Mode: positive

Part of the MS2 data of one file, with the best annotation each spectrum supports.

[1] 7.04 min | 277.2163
55.055;11.2 <C4H7+>
57.071;5.6 <C4H9+>
67.055;30.2 <C5H7+>
69.071;13.0 <C5H9+>
74.108;4.3
79.055;56.9 <C6H7+>
81.070;26.2 <C6H9+>
83.086;8.1 <C6H11+>
91.055;11.8 <C7H7+>
93.070;84.6 <C7H9+>
95.086;24.0 <C7H11+>
97.102;5.3 <C7H13+>
105.070;10.3 <C8H9+>
107.086;44.6 <C8H11+>
109.101;12.9 <C8H13+>
121.101;41.1 <C9H13+>
123.117;5.0 <C9H15+>
133.102;13.3 <C10H13+>
135.117;60.1 <C10H15+>
147.117;9.2 <C11H15+>
148.026;3.8
149.133;36.8 <C11H17+>
159.117;6.0 <C12H15+>
161.133;6.9 <C12H17+>
163.148;9.5 <C12H19+>
171.116;5.1
213.165;4.8 <C16H21+ loss of C2H8O2>
277.216;100.0 <precursor>
Result: The ion is C18H29O2+. Estimated probability 1.00.

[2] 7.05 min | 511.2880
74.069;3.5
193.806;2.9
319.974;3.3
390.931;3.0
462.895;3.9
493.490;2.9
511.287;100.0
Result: Unassigned.

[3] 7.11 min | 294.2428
55.055;10.1 <C4H7+>
67.055;25.9 <C5H7+>
69.071;22.1 <C5H9+>
79.055;20.3 <C6H7+>
81.034;23.3 <C5H5O+>
81.071;28.1 <C6H9+>
83.086;9.2 <C6H11+>
93.070;27.0 <C7H9+>
95.050;22.5 <C6H7O+>
95.086;15.1 <C7H11+>
97.102;11.2 <C7H13+>
105.070;14.6 <C8H9+>
107.086;32.3 <C8H11+>
109.101;14.4 <C8H13+>
121.102;10.5 <C9H13+>
125.096;12.8 <C8H13O+>
133.101;14.3 <C10H13+>
135.081;17.1 <C9H11O+>
135.117;11.5 <C10H15+>
147.117;12.8 <C11H15+>
151.112;34.9 <C10H15O+>
152.107;9.8 <C9H14NO+>
153.091;12.9 <C9H13O2+>
161.133;12.0 <C12H17+>
170.118;81.5 <C9H16NO2+>
259.205;11.7
277.216;100.0 <C18H29O2+ loss of NH3>
294.243;25.3 <precursor>
Result: The ion is C18H32NO2+. Estimated probability 0.93.
